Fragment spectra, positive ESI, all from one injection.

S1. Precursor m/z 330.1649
312.154	13 (C14H22N3O5+ loss of H2O)
229.154	19 (C11H21N2O3+)
225.123	12 (C11H17N2O3+)
201.123	3
199.107	5 (C9H15N2O3+)
197.128	68 (C10H17N2O2+)
171.112	7 (C8H15N2O2+)
141.065	7 (C6H9N2O2+)
129.065	8 (C5H9N2O2+)
106.050	100 (C3H8NO3+)
88.039	11 (C3H6NO2+)
86.096	55 (C5H12N+)
86.060	3
84.044	19 (C4H6NO+)
Annotation: The ion is C14H24N3O6+. Likely class: Carboxylic acids and derivatives. (p = 1.00). tR 78 s.
Candidates, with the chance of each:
0.12 Glu-Leu-Ser, CC(C)CC(NC(=O)C(N)CCC(=O)O)C(=O)NC(CO)C(=O)O as [M+H-H2O]+
0.07 CC(C)CC(NC(=O)C1CCC(=O)N1)C(=O)NC(CO)C(=O)O as [M+H]+ (in silico)
0.04 Glu-Ile-Ser, CCC(C)C(NC(=O)C(N)CCC(=O)O)C(=O)NC(CO)C(=O)O as [M+H-H2O]+
0.77 something else

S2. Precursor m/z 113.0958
113.096	60 (precursor)
95.085	100 (C7H11+ loss of H2O)
93.070	2
85.076	2
Annotation: Likely formula C7H12O ([M+H]+, ion C7H13O+). Likely class: Organooxygen compounds. (p = 0.98). tR 79 s.
Candidates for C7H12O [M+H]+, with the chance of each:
0.54 2-methylcyclohexanone, CC1CCCCC1=O
0.05 4-Heptenal, CCC=CCCC=O
0.05 5-Methyl-5-hexen-2-one, C=C(C)CCC(C)=O
0.05 5-Hepten-2-one, CC=CCCC(C)=O
0.04 4-methylcyclohexanone, CC1CCC(=O)CC1
0.27 something else

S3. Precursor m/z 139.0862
139.086	100 (precursor)
125.042	1
124.063	4 (C6H8N2O+•)
122.060	2 (C7H8NO+ loss of NH3)
121.076	2 (C7H9N2+ loss of H2O)
112.076	2 (C6H10NO+ loss of HCN)
111.091	3 (C6H11N2+ loss of CO)
111.055	10 (C5H7N2O+ loss of C2H4)
110.047	8 (C5H6N2O+•)
97.076	2 (C5H9N2+ loss of C2H2O)
97.064	1 (C6H9O+ loss of CH2N2)
97.039	3 (C4H5N2O+ loss of C3H6)
96.081	2 (C6H10N+ loss of HNCO)
96.068	1
94.065	11 (C6H8N+ loss of CH3NO)
94.028	10 (C5H4NO+ loss of C2H7N)
93.070	1
83.060	1 (C4H7N2+ loss of C3H4O)
Annotation: Likely formula C7H10N2O ([M+H]+, ion C7H11N2O+). (p = 0.88). tR 84 s.

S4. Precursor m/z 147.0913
147.091	100 (precursor)
132.068	2
130.065	25 (C9H8N+ loss of NH3)
124.014	1
123.964	23
106.065	2 (C7H8N+ loss of C2H3N)
105.953	3
103.054	1 (C8H7+ loss of CH4N2)
94.065	1
Annotation: The ion is C9H11N2+. (p = 0.99). tR 89 s.
Candidates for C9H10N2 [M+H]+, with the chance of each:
0.33 3,4-dihydroquinolin-2-amine, NC1=Nc2ccccc2CC1
0.05 1,2-dihydroquinolin-4-amine, NC1=CCNc2ccccc21
0.04 1-imino-2,3-dihydroinden-5-amine, N=C1CCc2cc(N)ccc21
0.58 something else

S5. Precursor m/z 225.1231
225.123	68 (precursor)
207.149	4
207.112	46 (C11H15N2O2+ loss of H2O)
197.128	31 (C10H17N2O2+ loss of CO)
197.098	4
179.117	34 (C10H15N2O+ loss of CH2O2)
155.081	4 (C7H11N2O2+ loss of C4H6O)
151.123	5 (C9H15N2+ loss of C2H2O3)
141.065	8 (C6H9N2O2+ loss of C5H8O)
129.065	9 (C5H9N2O2+ loss of C6H8O)
126.055	3
114.091	3
112.039	6 (C5H6NO2+)
98.060	4
96.044	3
86.096	100 (C5H12N+)
84.081	9 (C5H10N+)
84.044	50 (C4H6NO+)
Annotation: The ion is C11H17N2O3+. (p = 1.00). tR 92 s.

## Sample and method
Source: Homo sapiens
Instrument: Q Exactive
Preparation in this study: Tooth powder extracted with methanol-water (1:1); internal standards sulfamethizole and sulfachloropyridazine; reverse phase C18 LC, ESI positive, Q Exactive.
Sample: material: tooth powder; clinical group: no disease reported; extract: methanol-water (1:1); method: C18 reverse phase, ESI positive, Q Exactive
Project: phase2 1000 teeth
